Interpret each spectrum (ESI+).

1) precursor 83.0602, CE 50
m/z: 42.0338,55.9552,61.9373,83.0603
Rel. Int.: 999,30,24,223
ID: Composition C4H7N2+; not identified further. (p = 1.00). Eluted at 415 s.
Peak formulas, by exact mass: 42.0338 C2H4N+ (C2H3N lost) | 83.0603 C4H7N2+ precursor

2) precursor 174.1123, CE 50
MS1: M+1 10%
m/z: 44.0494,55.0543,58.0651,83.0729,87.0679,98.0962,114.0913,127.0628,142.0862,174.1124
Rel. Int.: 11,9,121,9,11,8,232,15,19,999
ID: Composition C8H16NO3+; not identified further. (p = 1.00). Eluted at 417 s.
Peak formulas, by exact mass: 44.0494 C2H6N+ | 58.0651 C3H8N+ | 114.0913 C6H12NO+ (C2H4O2 lost) | 142.0862 C7H12NO2+ (CH4O lost) | 174.1124 C8H16NO3+ precursor

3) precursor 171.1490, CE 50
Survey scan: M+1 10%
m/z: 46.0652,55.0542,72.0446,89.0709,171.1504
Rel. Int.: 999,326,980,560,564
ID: C9H19N2O+; most likely C9H18N2O as [M+H]+. No structure assigned. Class: Organic carbonic acids and derivatives. (p = 0.99). Eluted at 416 s.
Ranked candidates for C9H18N2O [M+H]+: 3-Cyclohexyl-1,1-dimethylurea, CN(C)C(=O)NC1CCCCC1: 0.31 | not listed: 0.69
Peak formulas, by exact mass: 46.0652 C2H8N+ | 55.0542 C4H7+ | 72.0446 C3H6NO+ (C6H13N lost) | 89.0709 C3H9N2O+ (C6H10 lost) | 171.1504 C9H19N2O+ precursor

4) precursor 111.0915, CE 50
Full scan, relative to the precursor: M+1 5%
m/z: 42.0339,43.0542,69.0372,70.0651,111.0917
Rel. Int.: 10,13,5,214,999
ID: Composition C6H11N2+; not identified further. (p = 0.99). Eluted at 415 s.
Peak formulas, by exact mass: 42.0339 C2H4N+ (C4H7N lost) | 43.0542 C3H7+ (C3H4N2 lost) | 70.0651 C4H8N+ (C2H3N lost) | 111.0917 C6H11N2+ precursor

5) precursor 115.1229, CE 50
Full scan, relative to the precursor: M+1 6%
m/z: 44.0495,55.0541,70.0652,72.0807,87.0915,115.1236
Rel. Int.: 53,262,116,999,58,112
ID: C6H15N2+; most likely C6H14N2 as [M+H]+. No structure assigned. (p = 0.74). Eluted at 418 s.
Ranked candidates for C6H14N2 [M+H]+: 2,4,5-trimethylimidazolidine, CC1NC(C)C(C)N1: 0.05 | 2-methyl-1,3-diazepane, CC1NCCCCN1: 0.04 | N'-ethenylbutane-1,4-diamine, C=CNCCCCN: 0.04 | 2-(aziridin-1-yl)-2-methylpropan-1-amine, CC(C)(CN)N1CC1: 0.03 | not listed: 0.84
Peak formulas, by exact mass: 44.0495 C2H6N+ (C4H9N lost) | 55.0541 C4H7+ (C2H8N2 lost) | 70.0652 C4H8N+ (C2H7N lost) | 72.0807 C4H10N+ (C2H5N lost) | 87.0915 C4H11N2+ (C2H4 lost) | 115.1236 C6H15N2+ precursor

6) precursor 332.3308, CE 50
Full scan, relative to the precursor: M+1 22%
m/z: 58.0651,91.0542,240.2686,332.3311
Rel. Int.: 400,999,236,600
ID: Composition C23H42N+; not identified further. Class: Benzene and substituted derivatives. (p = 1.00). Eluted at 416 s.
Peak formulas, by exact mass: 58.0651 C3H8N+ | 91.0542 C7H7+ | 240.2686 C16H34N+ (C7H8 lost) | 332.3311 C23H42N+ precursor

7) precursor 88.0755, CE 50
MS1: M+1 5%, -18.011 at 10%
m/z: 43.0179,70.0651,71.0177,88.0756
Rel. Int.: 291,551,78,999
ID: Composition C4H10NO+; not identified further. Possibly formed in the source. (p = 0.99). Eluted at 417 s.
Peak formulas, by exact mass: 43.0179 C2H3O+ (C2H7N lost) | 70.0651 C4H8N+ (H2O lost) | 88.0756 C4H10NO+ precursor

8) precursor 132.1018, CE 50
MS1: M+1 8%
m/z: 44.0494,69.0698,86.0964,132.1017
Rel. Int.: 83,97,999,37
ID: Composition C6H14NO2+; not identified further. Class: Carboxylic acids and derivatives. Possibly formed in the source. (p = 1.00). Eluted at 415 s.
Peak formulas, by exact mass: 44.0494 C2H6N+ (C4H8O2 lost) | 69.0698 C5H9+ (CH5NO2 lost) | 86.0964 C5H12N+ (CH2O2 lost) | 132.1017 C6H14NO2+ precursor

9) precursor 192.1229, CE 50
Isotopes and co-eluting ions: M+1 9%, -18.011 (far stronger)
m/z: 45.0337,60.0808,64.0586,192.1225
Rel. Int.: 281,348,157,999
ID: Composition C8H18NO4+; not identified further. (p = 0.92). Eluted at 418 s.
Peak formulas, by exact mass: 45.0337 C2H5O+ | 60.0808 C3H10N+ | 192.1225 C8H18NO4+ precursor

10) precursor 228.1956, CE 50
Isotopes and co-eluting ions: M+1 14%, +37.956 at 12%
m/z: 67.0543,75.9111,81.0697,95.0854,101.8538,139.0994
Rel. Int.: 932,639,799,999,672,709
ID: Composition C13H26NO2+; not identified further. (p = 1.00). Eluted at 419 s.
Peak formulas, by exact mass: 67.0543 C5H7+ | 81.0697 C6H9+ | 95.0854 C7H11+

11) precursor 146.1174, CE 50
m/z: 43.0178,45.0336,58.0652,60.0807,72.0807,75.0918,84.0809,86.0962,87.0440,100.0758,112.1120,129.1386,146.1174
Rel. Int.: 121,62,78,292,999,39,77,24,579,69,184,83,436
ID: Composition C7H16NO2+; not identified further. (p = 1.00). Eluted at 417 s.
Ranked candidates for C7H16NO2 [M]+: 1-carboxypropan-2-yl(trimethyl)azanium, CC(CC(=O)O)[N+](C)(C)C: 0.26 | 2-carboxypropyl(trimethyl)azanium, CC(C[N+](C)(C)C)C(=O)O: 0.05 | Deoxycarnitine, C[N+](C)(C)CCCC(=O)O: 0.05 | (2-hydroxy-3-oxobutyl)-trimethylazanium, CC(=O)C(O)C[N+](C)(C)C: 0.04 | 1-acetyloxyethyl(trimethyl)azanium, CC(=O)OC(C)[N+](C)(C)C: 0.04 | not listed: 0.56
Peak formulas, by exact mass: 43.0178 C2H3O+ | 45.0336 C2H5O+ | 58.0652 C3H8N+ (C4H8O2 lost) | 60.0807 C3H10N+ (C4H6O2 lost) | 72.0807 C4H10N+ (C3H6O2 lost) | 84.0809 C5H10N+ (C2H6O2 lost) | 87.0440 C4H7O2+ (C3H9N lost) | 100.0758 C5H10NO+ (C2H6O lost) | 146.1174 C7H16NO2+ precursor

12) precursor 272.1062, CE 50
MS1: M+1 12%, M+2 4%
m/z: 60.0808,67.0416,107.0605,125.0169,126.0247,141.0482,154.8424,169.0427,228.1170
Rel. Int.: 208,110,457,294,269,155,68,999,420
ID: Composition C11H18N3O3S+; not identified further. Class: Carboxylic acids and derivatives. (p = 1.00). Eluted at 417 s.
Peak formulas, by exact mass: 60.0808 C3H10N+ | 107.0605 C6H7N2+ | 125.0169 C5H5N2S+ | 126.0247 C5H6N2S+• | 141.0482 C6H9N2S+ | 169.0427 C7H9N2OS+ | 228.1170 C10H18N3OS+ (CO2 lost)

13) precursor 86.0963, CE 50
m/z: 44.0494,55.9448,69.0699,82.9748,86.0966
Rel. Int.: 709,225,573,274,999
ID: Composition C5H12N+; not identified further. Possibly formed in the source. (p = 1.00). Eluted at 415 s.
Peak formulas, by exact mass: 44.0494 C2H6N+ (C3H6 lost) | 69.0699 C5H9+ (NH3 lost) | 86.0966 C5H12N+ precursor

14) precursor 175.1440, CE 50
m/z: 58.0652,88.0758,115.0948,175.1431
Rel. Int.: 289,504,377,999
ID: Composition C8H19N2O2+; not identified further. (p = 0.99). Eluted at 418 s.
Peak formulas, by exact mass: 58.0652 C3H8N+ | 88.0758 C4H10NO+ (C4H9NO lost) | 175.1431 C8H19N2O2+ precursor

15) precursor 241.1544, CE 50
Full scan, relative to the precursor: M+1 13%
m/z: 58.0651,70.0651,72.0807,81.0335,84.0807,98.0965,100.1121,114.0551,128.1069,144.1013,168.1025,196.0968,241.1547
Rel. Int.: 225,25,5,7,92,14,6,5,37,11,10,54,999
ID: Composition C12H21N2O3+; not identified further. Class: Carboxylic acids and derivatives. (p = 1.00). Eluted at 418 s.
Ranked candidates: N,N-dimethyl-prolyl-proline, C[N+]1(C)CCCC1C(=O)N1CCCC1C(=O)O as [M]+: 0.30 | CN(C)CCC=CC(=O)N1CCCC1C(=O)O as [M+H]+ (in silico): 0.03 | not listed: 0.67
Peak formulas, by exact mass: 58.0651 C3H8N+ | 70.0651 C4H8N+ | 84.0807 C5H10N+ | 98.0965 C6H12N+ | 128.1069 C7H14NO+ | 144.1013 C7H14NO2+ (C5H7NO lost) | 168.1025 C9H14NO2+ (C3H7NO lost) | 196.0968 C10H14NO3+ (C2H7N lost) | 241.1547 C12H21N2O3+ precursor

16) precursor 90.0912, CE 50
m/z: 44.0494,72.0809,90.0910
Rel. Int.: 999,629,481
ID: C4H12NO+; most likely C4H11NO as [M+H]+. No structure assigned. Class: Organonitrogen compounds. (p = 0.99). Eluted at 418 s.
Ranked candidates for C4H11NO [M+H]+: 2-(ethylamino)ethanol, CCNCCO: 0.27 | Dimethylethanolamine, CN(C)CCO: 0.25 | 3-(methylamino)propan-1-ol, CNCCCO: 0.05 | not listed: 0.43
Peak formulas, by exact mass: 44.0494 C2H6N+ (C2H6O lost) | 72.0809 C4H10N+ (H2O lost) | 90.0910 C4H12NO+ precursor

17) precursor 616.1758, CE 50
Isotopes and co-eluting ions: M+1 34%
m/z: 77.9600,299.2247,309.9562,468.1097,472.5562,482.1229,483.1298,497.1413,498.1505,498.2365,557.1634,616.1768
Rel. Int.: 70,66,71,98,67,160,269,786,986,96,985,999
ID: Unassigned. Eluted at 415 s.

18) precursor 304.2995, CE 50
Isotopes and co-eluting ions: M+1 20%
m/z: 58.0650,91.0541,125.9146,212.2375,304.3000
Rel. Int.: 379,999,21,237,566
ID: Composition C21H38N+; not identified further. (p = 1.00). Eluted at 418 s.
Peak formulas, by exact mass: 58.0650 C3H8N+ | 91.0541 C7H7+ | 212.2375 C14H30N+ (C7H8 lost) | 304.3000 C21H38N+ precursor

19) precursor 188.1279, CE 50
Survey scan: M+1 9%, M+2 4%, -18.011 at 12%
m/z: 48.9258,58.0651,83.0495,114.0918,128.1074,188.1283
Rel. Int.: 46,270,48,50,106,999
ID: Composition C9H18NO3+; not identified further. (p = 1.00). Eluted at 417 s.
Peak formulas, by exact mass: 58.0651 C3H8N+ | 83.0495 C5H7O+ | 114.0918 C6H12NO+ (C3H6O2 lost) | 128.1074 C7H14NO+ (C2H4O2 lost) | 188.1283 C9H18NO3+ precursor

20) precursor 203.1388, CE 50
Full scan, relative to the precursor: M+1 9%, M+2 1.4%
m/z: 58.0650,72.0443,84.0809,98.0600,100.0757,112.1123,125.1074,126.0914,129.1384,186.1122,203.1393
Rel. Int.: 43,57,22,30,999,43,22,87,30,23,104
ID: Composition C9H19N2O3+; not identified further. Class: Carboxylic acids and derivatives. (p = 1.00). Eluted at 415 s.
Peak formulas, by exact mass: 58.0650 C3H8N+ | 72.0443 C3H6NO+ | 100.0757 C5H10NO+ | 112.1123 C7H14N+ (C2H5NO3 lost) | 126.0914 C7H12NO+ (C2H7NO2 lost) | 203.1393 C9H19N2O3+ precursor

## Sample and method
Source: Homo sapiens (uninfected)
MS platform: Thermo Orbitrap Exploris 240
This injection: dose: 41 µM; time: 12 h; material: red blood cells; health: uninfected; chromatography: HILIC; Atlantis Premier BEH Z-HILIC (100 x 2.1mm, 1.7um)
Project: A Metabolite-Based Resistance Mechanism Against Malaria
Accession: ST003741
